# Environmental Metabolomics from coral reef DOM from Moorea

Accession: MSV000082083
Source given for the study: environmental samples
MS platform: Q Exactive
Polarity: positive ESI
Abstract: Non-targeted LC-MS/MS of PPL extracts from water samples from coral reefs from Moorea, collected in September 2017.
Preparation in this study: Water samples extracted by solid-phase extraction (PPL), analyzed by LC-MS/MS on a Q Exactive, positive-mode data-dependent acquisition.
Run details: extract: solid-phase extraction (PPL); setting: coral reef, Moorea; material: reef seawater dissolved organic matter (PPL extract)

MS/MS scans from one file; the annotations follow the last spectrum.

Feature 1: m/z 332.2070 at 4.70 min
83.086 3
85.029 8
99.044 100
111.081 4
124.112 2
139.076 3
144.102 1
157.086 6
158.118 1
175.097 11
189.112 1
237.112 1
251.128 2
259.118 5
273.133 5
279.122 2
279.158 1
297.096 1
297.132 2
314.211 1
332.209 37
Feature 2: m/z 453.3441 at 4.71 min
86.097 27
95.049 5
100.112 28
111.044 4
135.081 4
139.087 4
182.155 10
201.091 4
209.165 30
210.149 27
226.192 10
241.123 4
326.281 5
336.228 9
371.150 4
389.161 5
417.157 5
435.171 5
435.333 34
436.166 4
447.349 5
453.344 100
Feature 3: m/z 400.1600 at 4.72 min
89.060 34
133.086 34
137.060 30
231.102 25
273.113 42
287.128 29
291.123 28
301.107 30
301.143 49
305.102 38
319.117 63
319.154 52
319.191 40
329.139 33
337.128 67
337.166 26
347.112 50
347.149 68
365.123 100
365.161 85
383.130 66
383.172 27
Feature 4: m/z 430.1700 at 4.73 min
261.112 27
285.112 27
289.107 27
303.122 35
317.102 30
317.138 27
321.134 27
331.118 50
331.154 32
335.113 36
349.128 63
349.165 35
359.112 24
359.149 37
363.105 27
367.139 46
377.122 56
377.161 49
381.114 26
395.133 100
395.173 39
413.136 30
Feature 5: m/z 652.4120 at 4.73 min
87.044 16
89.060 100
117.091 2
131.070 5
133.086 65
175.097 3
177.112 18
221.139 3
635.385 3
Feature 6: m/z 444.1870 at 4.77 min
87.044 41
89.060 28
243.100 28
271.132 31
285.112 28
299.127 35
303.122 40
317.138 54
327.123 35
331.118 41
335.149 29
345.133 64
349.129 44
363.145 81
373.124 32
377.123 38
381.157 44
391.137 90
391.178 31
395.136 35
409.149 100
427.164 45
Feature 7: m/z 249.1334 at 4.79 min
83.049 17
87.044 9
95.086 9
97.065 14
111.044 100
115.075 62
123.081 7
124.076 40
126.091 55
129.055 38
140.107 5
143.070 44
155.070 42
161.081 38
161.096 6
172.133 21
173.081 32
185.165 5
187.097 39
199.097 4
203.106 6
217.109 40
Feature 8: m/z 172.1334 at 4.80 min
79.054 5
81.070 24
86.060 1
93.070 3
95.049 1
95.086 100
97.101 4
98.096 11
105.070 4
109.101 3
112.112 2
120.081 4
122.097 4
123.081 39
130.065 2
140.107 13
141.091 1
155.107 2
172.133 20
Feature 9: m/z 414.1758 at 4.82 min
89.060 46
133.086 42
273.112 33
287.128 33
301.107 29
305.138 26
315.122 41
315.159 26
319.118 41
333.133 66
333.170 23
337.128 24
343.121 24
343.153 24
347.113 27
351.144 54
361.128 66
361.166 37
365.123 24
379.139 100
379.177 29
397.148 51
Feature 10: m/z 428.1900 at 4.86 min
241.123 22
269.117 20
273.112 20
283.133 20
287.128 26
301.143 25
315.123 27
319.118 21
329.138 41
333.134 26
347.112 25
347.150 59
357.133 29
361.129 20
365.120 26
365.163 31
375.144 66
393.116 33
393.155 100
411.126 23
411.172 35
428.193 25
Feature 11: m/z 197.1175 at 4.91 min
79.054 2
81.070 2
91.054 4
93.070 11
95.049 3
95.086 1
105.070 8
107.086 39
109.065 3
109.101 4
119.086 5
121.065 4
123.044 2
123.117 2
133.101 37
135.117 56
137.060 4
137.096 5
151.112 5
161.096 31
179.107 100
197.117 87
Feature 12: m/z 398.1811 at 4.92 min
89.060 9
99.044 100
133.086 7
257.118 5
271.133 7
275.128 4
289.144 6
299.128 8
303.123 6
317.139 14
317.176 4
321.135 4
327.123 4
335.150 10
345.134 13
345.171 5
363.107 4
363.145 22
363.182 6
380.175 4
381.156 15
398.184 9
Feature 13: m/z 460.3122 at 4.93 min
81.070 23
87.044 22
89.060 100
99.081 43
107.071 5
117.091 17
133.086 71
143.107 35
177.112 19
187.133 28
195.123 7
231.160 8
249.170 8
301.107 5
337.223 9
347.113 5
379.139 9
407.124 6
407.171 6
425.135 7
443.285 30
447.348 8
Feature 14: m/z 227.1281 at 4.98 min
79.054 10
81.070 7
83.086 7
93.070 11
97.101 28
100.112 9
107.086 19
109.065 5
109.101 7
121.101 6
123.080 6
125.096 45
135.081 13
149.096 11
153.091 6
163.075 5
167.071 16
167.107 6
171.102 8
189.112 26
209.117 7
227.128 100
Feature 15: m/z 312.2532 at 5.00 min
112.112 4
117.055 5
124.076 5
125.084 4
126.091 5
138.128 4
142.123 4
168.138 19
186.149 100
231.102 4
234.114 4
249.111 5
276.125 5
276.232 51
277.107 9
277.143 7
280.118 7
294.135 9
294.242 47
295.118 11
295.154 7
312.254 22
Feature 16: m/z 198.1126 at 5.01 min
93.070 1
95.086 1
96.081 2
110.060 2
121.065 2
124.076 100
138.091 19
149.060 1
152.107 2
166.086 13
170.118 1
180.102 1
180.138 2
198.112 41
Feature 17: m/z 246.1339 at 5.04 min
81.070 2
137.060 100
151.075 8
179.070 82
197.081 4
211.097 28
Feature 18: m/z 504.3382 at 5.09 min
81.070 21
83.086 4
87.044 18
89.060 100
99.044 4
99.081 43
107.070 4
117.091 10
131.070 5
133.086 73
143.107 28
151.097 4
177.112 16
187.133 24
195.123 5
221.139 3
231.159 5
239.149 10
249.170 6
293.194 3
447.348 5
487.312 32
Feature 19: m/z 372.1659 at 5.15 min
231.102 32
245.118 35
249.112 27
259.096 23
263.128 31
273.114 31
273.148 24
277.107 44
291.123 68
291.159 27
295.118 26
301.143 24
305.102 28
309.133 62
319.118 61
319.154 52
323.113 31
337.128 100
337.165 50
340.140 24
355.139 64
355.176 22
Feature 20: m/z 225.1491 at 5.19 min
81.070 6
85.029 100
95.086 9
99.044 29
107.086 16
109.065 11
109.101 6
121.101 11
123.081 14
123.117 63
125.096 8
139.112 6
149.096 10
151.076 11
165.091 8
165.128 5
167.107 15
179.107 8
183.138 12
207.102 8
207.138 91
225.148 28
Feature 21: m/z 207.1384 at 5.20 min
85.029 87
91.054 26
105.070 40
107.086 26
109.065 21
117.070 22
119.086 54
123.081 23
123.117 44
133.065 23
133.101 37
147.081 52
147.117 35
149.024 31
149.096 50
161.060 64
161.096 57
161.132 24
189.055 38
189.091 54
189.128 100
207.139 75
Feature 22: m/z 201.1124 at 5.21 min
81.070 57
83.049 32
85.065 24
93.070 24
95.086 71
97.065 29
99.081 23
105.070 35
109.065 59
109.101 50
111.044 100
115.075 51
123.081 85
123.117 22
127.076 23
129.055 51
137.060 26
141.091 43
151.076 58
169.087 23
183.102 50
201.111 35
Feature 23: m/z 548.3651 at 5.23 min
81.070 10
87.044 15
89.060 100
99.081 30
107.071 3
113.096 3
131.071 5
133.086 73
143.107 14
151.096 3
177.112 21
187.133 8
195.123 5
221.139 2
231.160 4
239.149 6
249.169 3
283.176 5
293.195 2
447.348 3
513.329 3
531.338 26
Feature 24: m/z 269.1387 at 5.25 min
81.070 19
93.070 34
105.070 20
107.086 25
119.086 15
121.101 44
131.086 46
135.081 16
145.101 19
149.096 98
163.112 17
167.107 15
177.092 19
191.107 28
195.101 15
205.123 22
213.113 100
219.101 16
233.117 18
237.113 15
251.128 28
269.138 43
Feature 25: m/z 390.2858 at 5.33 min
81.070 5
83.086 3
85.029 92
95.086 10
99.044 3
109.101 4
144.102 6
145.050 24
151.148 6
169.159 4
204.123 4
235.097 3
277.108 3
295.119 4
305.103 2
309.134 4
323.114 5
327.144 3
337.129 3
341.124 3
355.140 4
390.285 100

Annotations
1 (332.2070): Ion formula C16H30NO6+; adduct and structure open.
Assigned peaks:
  m/z 332.209 precursor
  m/z 273.133 C13H21O6+ (loss of C3H9N)
  m/z 259.118 C12H19O6+ (loss of C4H11N)
  m/z 175.097 C8H15O4+ (loss of C8H15NO2)
  m/z 157.086 C8H13O3+ (loss of C8H17NO3)
  m/z 99.044 C5H7O2+
  m/z 85.029 C4H5O2+
2 (453.3441): Ion formula C24H45N4O4+; adduct and structure open. Class: Lactams. Confidence 0.98.
Assigned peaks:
  m/z 453.344 precursor
  m/z 435.333 C24H43N4O3+ (loss of H2O)
  m/z 336.228 C18H30N3O3+ (loss of C6H15NO)
  m/z 326.281 C18H36N3O2+ (loss of C6H9NO2)
  m/z 241.123 C16H17O2+
  m/z 226.192 C12H24N3O+
  m/z 210.149 C12H20NO2+
  m/z 209.165 C12H21N2O+
  m/z 201.091 C13H13O2+
  m/z 182.155 C11H20NO+
  m/z 139.087 C7H11N2O+
  m/z 135.081 C9H11O+
  m/z 111.044 C6H7O2+
  m/z 100.112 C6H14N+
  m/z 95.049 C6H7O+
  m/z 86.097 C5H12N+
3 (400.1600): C18H26NO9+; most likely C18H22O9 as [M+NH4]+. No structure assigned. Confidence 0.96.
Assigned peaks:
  m/z 365.123 C18H21O8+ (loss of H2O + NH3)
  m/z 347.112 C18H19O7+ (loss of 2 H2O + NH3)
  m/z 337.128 C17H21O7+ (loss of CH5NO2)
  m/z 319.117 C17H19O6+ (loss of CH7NO3)
  m/z 305.102 C16H17O6+ (loss of C2H9NO3)
  m/z 301.107 C17H17O5+ (loss of CH9NO4)
  m/z 291.123 C16H19O5+ (loss of C2H7NO4)
  m/z 287.128 C17H19O4+ (loss of CH7NO5)
  m/z 273.113 C16H17O4+ (loss of C2H9NO5)
  m/z 231.102 C14H15O3+ (loss of C4H11NO6)
  m/z 137.060 C8H9O2+
  m/z 133.086 C6H13O3+
  m/z 89.060 C4H9O2+
4 (430.1700): C19H28NO10+; most likely C19H24O10 as [M+NH4]+. No structure assigned.
Assigned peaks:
  m/z 395.133 C19H23O9+ (loss of H2O + NH3)
  m/z 367.139 C18H23O8+ (loss of CH5NO2)
  m/z 359.112 C19H19O7+ (loss of H9NO3)
  m/z 349.128 C18H21O7+ (loss of CH7NO3)
  m/z 335.113 C17H19O7+ (loss of C2H9NO3)
  m/z 331.118 C18H19O6+ (loss of CH9NO4)
  m/z 321.134 C17H21O6+ (loss of C2H7NO4)
  m/z 317.138 C18H21O5+ (loss of CH7NO5)
  m/z 317.102 C17H17O6+ (loss of C2H11NO4)
  m/z 303.122 C17H19O5+ (loss of C2H9NO5)
  m/z 289.107 C16H17O5+ (loss of C3H11NO5)
  m/z 285.112 C17H17O4+ (loss of C2H11NO6)
  m/z 261.112 C15H17O4+ (loss of C4H11NO6)
5 (652.4120): Level 3: C28H58O15 | [M+NH4]+ | HO-PEG14-OH or isomer | OCCOCCOCCOCCOCCOCCOCCOCCOCCOCCOCCOCCOCCOCCO.
Assigned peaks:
  m/z 635.385 C28H59O15+ (loss of NH3)
  m/z 221.139 C10H21O5+
  m/z 177.112 C8H17O4+
  m/z 175.097 C8H15O4+
  m/z 133.086 C6H13O3+
  m/z 131.070 C6H11O3+
  m/z 117.091 C6H13O2+
  m/z 89.060 C4H9O2+
  m/z 87.044 C4H7O2+
6 (444.1870): C20H30NO10+; most likely C20H26O10 as [M+NH4]+. No structure assigned. Confidence 0.97.
Assigned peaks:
  m/z 409.149 C20H25O9+ (loss of H2O + NH3)
  m/z 377.123 C19H21O8+ (loss of CH9NO2)
  m/z 363.145 C19H23O7+ (loss of CH7NO3)
  m/z 349.129 C18H21O7+ (loss of C2H9NO3)
  m/z 345.133 C19H21O6+ (loss of CH9NO4)
  m/z 335.149 C18H23O6+ (loss of C2H7NO4)
  m/z 331.118 C18H19O6+ (loss of C2H11NO4)
  m/z 327.123 C19H19O5+ (loss of CH11NO5)
  m/z 317.138 C18H21O5+ (loss of C2H9NO5)
  m/z 303.122 C17H19O5+ (loss of C3H11NO5)
  m/z 299.127 C18H19O4+ (loss of C2H11NO6)
  m/z 285.112 C17H17O4+ (loss of C3H13NO6)
  m/z 271.132 C17H19O3+ (loss of C3H11NO7)
  m/z 89.060 C4H9O2+
  m/z 87.044 C4H7O2+
7 (249.1334): C11H21O6+; most likely C11H20O6 as [M+H]+. No structure assigned. Confidence 0.95.
Structure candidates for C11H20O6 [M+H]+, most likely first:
  6-O-[2-(2-hydroxyethoxy)ethyl] 1-O-methyl hexanedioate, COC(=O)CCCCC(=O)OCCOCCO (in silico), p=0.13
  O=C(O)CCCCCC(=O)OCCOCCO (in silico), p=0.04
  something else, p=0.83
Assigned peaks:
  m/z 199.097 C10H15O4+ (loss of CH6O2)
  m/z 187.097 C9H15O4+ (loss of C2H6O2)
  m/z 173.081 C8H13O4+ (loss of C3H8O2)
  m/z 161.081 C7H13O4+ (loss of C4H8O2)
  m/z 155.070 C8H11O3+ (loss of C3H10O3)
  m/z 143.070 C7H11O3+ (loss of C4H10O3)
  m/z 129.055 C6H9O3+ (loss of C5H12O3)
  m/z 123.081 C8H11O+ (loss of C3H10O5)
  m/z 115.075 C6H11O2+ (loss of C5H10O4)
  m/z 111.044 C6H7O2+ (loss of C5H14O4)
  m/z 97.065 C6H9O+ (loss of C5H12O5)
  m/z 95.086 C7H11+ (loss of C4H10O6)
  m/z 87.044 C4H7O2+ (loss of C7H14O4)
  m/z 83.049 C5H7O+ (loss of C6H14O5)
8 (172.1334): Ion formula C9H18NO2+; adduct and structure open.
Assigned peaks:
  m/z 172.133 precursor
  m/z 140.107 C8H14NO+ (loss of CH4O)
  m/z 123.081 C8H11O+ (loss of CH7NO)
  m/z 120.081 C8H10N+ (loss of CH8O2)
  m/z 98.096 C6H12N+ (loss of C3H6O2)
  m/z 95.086 C7H11+ (loss of C2H7NO2)
  m/z 81.070 C6H9+ (loss of C3H9NO2)
  m/z 79.054 C6H7+ (loss of C3H11NO2)
9 (414.1758): C19H28NO9+; most likely C19H24O9 as [M+NH4]+. No structure assigned.
Assigned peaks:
  m/z 379.139 C19H23O8+ (loss of H2O + NH3)
  m/z 365.123 C18H21O8+ (loss of CH7NO)
  m/z 361.128 C19H21O7+ (loss of 2 H2O + NH3)
  m/z 351.144 C18H23O7+ (loss of CH5NO2)
  m/z 347.113 C18H19O7+ (loss of CH9NO2)
  m/z 337.128 C17H21O7+ (loss of C2H7NO2)
  m/z 333.133 C18H21O6+ (loss of CH7NO3)
  m/z 319.118 C17H19O6+ (loss of C2H9NO3)
  m/z 315.122 C18H19O5+ (loss of CH9NO4)
  m/z 305.138 C17H21O5+ (loss of C2H7NO4)
  m/z 301.107 C17H17O5+ (loss of C2H11NO4)
  m/z 287.128 C17H19O4+ (loss of C2H9NO5)
  m/z 273.112 C16H17O4+ (loss of C3H11NO5)
  m/z 133.086 C6H13O3+
  m/z 89.060 C4H9O2+
10 (428.1900): C20H30NO9+; most likely C20H26O9 as [M+NH4]+. No structure assigned.
Assigned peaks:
  m/z 428.193 precursor
  m/z 393.155 C20H25O8+ (loss of H2O + NH3)
  m/z 375.144 C20H23O7+ (loss of 2 H2O + NH3)
  m/z 361.129 C19H21O7+ (loss of CH9NO2)
  m/z 357.133 C20H21O6+ (loss of H9NO3)
  m/z 347.150 C19H23O6+ (loss of CH7NO3)
  m/z 347.112 C18H19O7+ (loss of C2H11NO2)
  m/z 333.134 C18H21O6+ (loss of C2H9NO3)
  m/z 329.138 C19H21O5+ (loss of CH9NO4)
  m/z 319.118 C17H19O6+ (loss of C3H11NO3)
  m/z 315.123 C18H19O5+ (loss of C2H11NO4)
  m/z 301.143 C18H21O4+ (loss of C2H9NO5)
  m/z 287.128 C17H19O4+ (loss of C3H11NO5)
  m/z 283.133 C18H19O3+ (loss of C2H11NO6)
  m/z 269.117 C17H17O3+ (loss of C3H13NO6)
11 (197.1175): [M+H]+ of Loliolide (C11H16O3); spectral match. CC1(C)CC(O)CC2(C)OC(=O)C=C12. Class: Organoheterocyclic compounds > Benzofurans.
Assigned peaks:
  m/z 197.117 precursor
  m/z 179.107 C11H15O2+ (loss of H2O)
  m/z 161.096 C11H13O+ (loss of 2 H2O)
  m/z 151.112 C10H15O+ (loss of CH2O2)
  m/z 137.096 C9H13O+ (loss of C2H4O2)
  m/z 137.060 C8H9O2+ (loss of C3H8O)
  m/z 135.117 C10H15+ (loss of CH2O3)
  m/z 133.101 C10H13+ (loss of CH2O2 + H2O)
  m/z 123.117 C9H15+ (loss of C2H2O3)
  m/z 123.044 C7H7O2+ (loss of C4H10O)
  m/z 121.065 C8H9O+ (loss of C3H8O2)
  m/z 119.086 C9H11+ (loss of C2H6O3)
  m/z 109.101 C8H13+ (loss of C3H4O3)
  m/z 109.065 C7H9O+ (loss of C4H8O2)
  m/z 107.086 C8H11+ (loss of C3H6O3)
  m/z 105.070 C8H9+ (loss of C3H8O3)
  m/z 95.086 C7H11+ (loss of C4H6O3)
  m/z 95.049 C6H7O+ (loss of C5H10O2)
  m/z 93.070 C7H9+ (loss of C4H8O3)
  m/z 91.054 C7H7+ (loss of C4H10O3)
  m/z 81.070 C6H9+ (loss of C5H8O3)
  m/z 79.054 C6H7+ (loss of C5H10O3)
12 (398.1811): C19H28NO8+; most likely C19H24O8 as [M+NH4]+. No structure assigned. Confidence 0.97.
Assigned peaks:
  m/z 398.184 precursor
  m/z 363.145 C19H23O7+ (loss of H2O + NH3)
  m/z 345.134 C19H21O6+ (loss of 2 H2O + NH3)
  m/z 335.150 C18H23O6+ (loss of CH5NO2)
  m/z 327.123 C19H19O5+ (loss of H9NO3)
  m/z 317.139 C18H21O5+ (loss of CH7NO3)
  m/z 303.123 C17H19O5+ (loss of C2H9NO3)
  m/z 299.128 C18H19O4+ (loss of CH9NO4)
  m/z 289.144 C17H21O4+ (loss of C2H7NO4)
  m/z 271.133 C17H19O3+ (loss of C2H9NO5)
  m/z 257.118 C16H17O3+ (loss of C3H11NO5)
  m/z 133.086 C6H13O3+
  m/z 99.044 C5H7O2+
  m/z 89.060 C4H9O2+
13 (460.3122): C20H46NO10+; most likely C20H42O10 as [M+NH4]+. No structure assigned. Class: Organooxygen compounds.
Assigned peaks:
  m/z 443.285 C20H43O10+ (loss of NH3)
  m/z 249.170 C12H25O5+
  m/z 231.160 C12H23O4+
  m/z 195.123 C8H19O5+
  m/z 187.133 C10H19O3+
  m/z 177.112 C8H17O4+
  m/z 143.107 C8H15O2+
  m/z 133.086 C6H13O3+
  m/z 117.091 C6H13O2+
  m/z 107.071 C4H11O3+
  m/z 99.081 C6H11O+
  m/z 89.060 C4H9O2+
  m/z 87.044 C4H7O2+
  m/z 81.070 C6H9+
14 (227.1281): Ion formula C12H19O4+; adduct and structure open.
Assigned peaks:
  m/z 227.128 precursor
  m/z 209.117 C12H17O3+ (loss of H2O)
  m/z 189.112 C9H17O4+ (loss of C3H2)
  m/z 171.102 C9H15O3+ (loss of C3H4O)
  m/z 167.107 C10H15O2+ (loss of C2H4O2)
  m/z 167.071 C9H11O3+ (loss of C3H8O)
  m/z 163.075 C10H11O2+ (loss of C2H8O2)
  m/z 153.091 C9H13O2+ (loss of C3H6O2)
  m/z 149.096 C10H13O+ (loss of C2H6O3)
  m/z 135.081 C9H11O+ (loss of C3H8O3)
  m/z 125.096 C8H13O+ (loss of C4H6O3)
  m/z 123.080 C8H11O+ (loss of C4H8O3)
  m/z 121.101 C9H13+ (loss of C3H6O4)
  m/z 109.101 C8H13+ (loss of C4H6O4)
  m/z 109.065 C7H9O+ (loss of C5H10O3)
  m/z 107.086 C8H11+ (loss of C4H8O4)
  m/z 97.101 C7H13+ (loss of C5H6O4)
  m/z 93.070 C7H9+ (loss of C5H10O4)
  m/z 83.086 C6H11+ (loss of C6H8O4)
  m/z 81.070 C6H9+ (loss of C6H10O4)
  m/z 79.054 C6H7+ (loss of C6H12O4)
15 (312.2532): C18H34NO3+; most likely C18H33NO3 as [M+H]+. No structure assigned. Confidence 0.76.
Assigned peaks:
  m/z 312.254 precursor
  m/z 294.242 C18H32NO2+ (loss of H2O)
  m/z 276.232 C18H30NO+ (loss of 2 H2O)
  m/z 186.149 C10H20NO2+ (loss of C8H14O)
  m/z 168.138 C10H18NO+ (loss of C8H16O2)
  m/z 142.123 C8H16NO+ (loss of C10H18O2)
  m/z 138.128 C9H16N+ (loss of C9H18O3)
  m/z 126.091 C7H12NO+ (loss of C11H22O2)
  m/z 124.076 C7H10NO+ (loss of C11H24O2)
  m/z 117.055 C5H9O3+ (loss of C13H25N)
16 (198.1126): C10H16NO3+; most likely C10H15NO3 as [M+H]+. No structure assigned. Confidence 0.73.
Assigned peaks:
  m/z 198.112 precursor
  m/z 166.086 C9H12NO2+ (loss of CH4O)
  m/z 138.091 C8H12NO+ (loss of C2H4O2)
  m/z 124.076 C7H10NO+ (loss of C3H6O2)
17 (246.1339): C11H20NO5+; most likely C11H16O5 as [M+NH4]+. No structure assigned.
Assigned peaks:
  m/z 211.097 C11H15O4+ (loss of H2O + NH3)
  m/z 179.070 C10H11O3+ (loss of CH9NO2)
  m/z 151.075 C9H11O2+ (loss of C2H9NO3)
  m/z 137.060 C8H9O2+ (loss of C3H11NO3)
18 (504.3382): C22H50NO11+; most likely C22H46O11 as [M+NH4]+. No structure assigned. Class: Organooxygen compounds.
Assigned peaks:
  m/z 487.312 C22H47O11+ (loss of NH3)
  m/z 249.170 C12H25O5+
  m/z 239.149 C10H23O6+
  m/z 231.159 C12H23O4+
  m/z 195.123 C8H19O5+
  m/z 187.133 C10H19O3+
  m/z 177.112 C8H17O4+
  m/z 143.107 C8H15O2+
  m/z 133.086 C6H13O3+
  m/z 131.070 C6H11O3+
  m/z 117.091 C6H13O2+
  m/z 107.070 C4H11O3+
  m/z 99.081 C6H11O+
  m/z 99.044 C5H7O2+
  m/z 89.060 C4H9O2+
  m/z 87.044 C4H7O2+
  m/z 83.086 C6H11+
  m/z 81.070 C6H9+
19 (372.1659): Ion formula C17H26NO8+; adduct and structure open.
Assigned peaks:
  m/z 355.139 C17H23O8+ (loss of NH3)
  m/z 340.140 C16H22NO7+ (loss of CH4O)
  m/z 337.128 C17H21O7+ (loss of H2O + NH3)
  m/z 323.113 C16H19O7+ (loss of CH7NO)
  m/z 319.118 C17H19O6+ (loss of 2 H2O + NH3)
  m/z 309.133 C16H21O6+ (loss of CH5NO2)
  m/z 305.102 C16H17O6+ (loss of CH9NO2)
  m/z 295.118 C15H19O6+ (loss of C2H7NO2)
  m/z 291.123 C16H19O5+ (loss of CH7NO3)
  m/z 277.107 C15H17O5+ (loss of C2H9NO3)
  m/z 263.128 C15H19O4+ (loss of C2H7NO4)
  m/z 259.096 C15H15O4+ (loss of C2H11NO4)
  m/z 249.112 C14H17O4+ (loss of C3H9NO4)
  m/z 245.118 C15H17O3+ (loss of C2H9NO5)
  m/z 231.102 C14H15O3+ (loss of C3H11NO5)
20 (225.1491): Ion formula C13H21O3+; adduct and structure open.
Assigned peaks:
  m/z 225.148 precursor
  m/z 207.138 C13H19O2+ (loss of H2O)
  m/z 183.138 C11H19O2+ (loss of C2H2O)
  m/z 179.107 C11H15O2+ (loss of C2H6O)
  m/z 167.107 C10H15O2+ (loss of C3H6O)
  m/z 165.128 C11H17O+ (loss of C2H4O2)
  m/z 165.091 C10H13O2+ (loss of C3H8O)
  m/z 151.076 C9H11O2+ (loss of C4H10O)
  m/z 149.096 C10H13O+ (loss of C3H8O2)
  m/z 139.112 C9H15O+ (loss of C4H6O2)
  m/z 125.096 C8H13O+ (loss of C5H8O2)
  m/z 123.117 C9H15+ (loss of C4H6O3)
  m/z 123.081 C8H11O+ (loss of C5H10O2)
  m/z 121.101 C9H13+ (loss of C4H8O3)
  m/z 109.101 C8H13+ (loss of C5H8O3)
  m/z 109.065 C7H9O+ (loss of C6H12O2)
  m/z 107.086 C8H11+ (loss of C5H10O3)
  m/z 99.044 C5H7O2+ (loss of C8H14O)
  m/z 95.086 C7H11+ (loss of C6H10O3)
  m/z 85.029 C4H5O2+ (loss of C9H16O)
  m/z 81.070 C6H9+ (loss of C7H12O3)
21 (207.1384): Ion formula C13H19O2+; adduct and structure open. Confidence 0.99.
Structure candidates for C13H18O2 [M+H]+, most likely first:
  CC1=C(C(=O)C=CCO)C(C)(C)CC=C1, p=0.16
  CC(=O)C=C(O)C1=C(C)C=CCC1(C)C, p=0.09
  something else, p=0.75
Assigned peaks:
  m/z 207.139 precursor
  m/z 189.128 C13H17O+ (loss of H2O)
  m/z 161.132 C12H17+ (loss of CH2O2)
  m/z 161.096 C11H13O+ (loss of C2H6O)
  m/z 149.096 C10H13O+ (loss of C3H6O)
  m/z 147.117 C11H15+ (loss of C2H4O2)
  m/z 147.081 C10H11O+ (loss of C3H8O)
  m/z 133.101 C10H13+ (loss of C3H6O2)
  m/z 133.065 C9H9O+ (loss of C4H10O)
  m/z 123.117 C9H15+ (loss of C4H4O2)
  m/z 123.081 C8H11O+ (loss of C5H8O)
  m/z 119.086 C9H11+ (loss of C4H8O2)
  m/z 117.070 C9H9+ (loss of C4H10O2)
  m/z 109.065 C7H9O+ (loss of C6H10O)
  m/z 107.086 C8H11+ (loss of C5H8O2)
  m/z 105.070 C8H9+ (loss of C5H10O2)
  m/z 91.054 C7H7+ (loss of C6H12O2)
  m/z 85.029 C4H5O2+ (loss of C9H14)
22 (201.1124): Ion formula C10H17O4+; adduct and structure open.
Assigned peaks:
  m/z 201.111 precursor
  m/z 183.102 C10H15O3+ (loss of H2O)
  m/z 151.076 C9H11O2+ (loss of CH6O2)
  m/z 141.091 C8H13O2+ (loss of C2H4O2)
  m/z 137.060 C8H9O2+ (loss of C2H8O2)
  m/z 129.055 C6H9O3+ (loss of C4H8O)
  m/z 127.076 C7H11O2+ (loss of C3H6O2)
  m/z 123.117 C9H15+ (loss of CH2O4)
  m/z 123.081 C8H11O+ (loss of C2H6O3)
  m/z 115.075 C6H11O2+ (loss of C4H6O2)
  m/z 111.044 C6H7O2+ (loss of C4H10O2)
  m/z 109.101 C8H13+ (loss of C2H4O4)
  m/z 109.065 C7H9O+ (loss of C3H8O3)
  m/z 105.070 C8H9+ (loss of C2H8O4)
  m/z 99.081 C6H11O+ (loss of C4H6O3)
  m/z 97.065 C6H9O+ (loss of C4H8O3)
  m/z 95.086 C7H11+ (loss of C3H6O4)
  m/z 93.070 C7H9+ (loss of C3H8O4)
  m/z 85.065 C5H9O+ (loss of C5H8O3)
  m/z 83.049 C5H7O+ (loss of C5H10O3)
  m/z 81.070 C6H9+ (loss of C4H8O4)
23 (548.3651): C24H54NO12+; most likely C24H50O12 as [M+NH4]+. No structure assigned. Class: Organooxygen compounds.
Assigned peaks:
  m/z 531.338 C24H51O12+ (loss of NH3)
  m/z 283.176 C12H27O7+
  m/z 239.149 C10H23O6+
  m/z 231.160 C12H23O4+
  m/z 195.123 C8H19O5+
  m/z 187.133 C10H19O3+
  m/z 177.112 C8H17O4+
  m/z 143.107 C8H15O2+
  m/z 133.086 C6H13O3+
  m/z 131.071 C6H11O3+
  m/z 99.081 C6H11O+
  m/z 89.060 C4H9O2+
  m/z 87.044 C4H7O2+
  m/z 81.070 C6H9+
24 (269.1387): Ion formula C14H21O5+; adduct and structure open. Confidence 1.00.
Assigned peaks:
  m/z 269.138 precursor
  m/z 251.128 C14H19O4+ (loss of H2O)
  m/z 237.113 C13H17O4+ (loss of CH4O)
  m/z 233.117 C14H17O3+ (loss of 2 H2O)
  m/z 219.101 C13H15O3+ (loss of CH6O2)
  m/z 213.113 C11H17O4+ (loss of C3H4O)
  m/z 205.123 C13H17O2+ (loss of CH2O2 + H2O)
  m/z 195.101 C11H15O3+ (loss of C3H6O2)
  m/z 191.107 C12H15O2+ (loss of C2H6O3)
  m/z 177.092 C11H13O2+ (loss of C3H8O3)
  m/z 167.107 C10H15O2+ (loss of C4H6O3)
  m/z 163.112 C11H15O+ (loss of C3H6O4)
  m/z 149.096 C10H13O+ (loss of C4H8O4)
  m/z 145.101 C11H13+ (loss of C3H8O5)
  m/z 135.081 C9H11O+ (loss of C5H10O4)
  m/z 131.086 C10H11+ (loss of C4H10O5)
  m/z 121.101 C9H13+ (loss of C5H8O5)
  m/z 119.086 C9H11+ (loss of C5H10O5)
  m/z 107.086 C8H11+ (loss of C6H10O5)
  m/z 105.070 C8H9+ (loss of C6H12O5)
  m/z 93.070 C7H9+ (loss of C7H12O5)
  m/z 81.070 C6H9+ (loss of C8H12O5)
25 (390.2858): Lipid: CAR 13:0;O2 (C20H39NO6, [M+H]+).
Assigned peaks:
  m/z 390.285 precursor
  m/z 204.123 C9H18NO4+ (loss of C11H22O2)
  m/z 169.159 C11H21O+
  m/z 151.148 C11H19+
  m/z 145.050 C6H9O4+
  m/z 144.102 C7H14NO2+
  m/z 109.101 C8H13+
  m/z 95.086 C7H11+
  m/z 85.029 C4H5O2+
  m/z 81.070 C6H9+
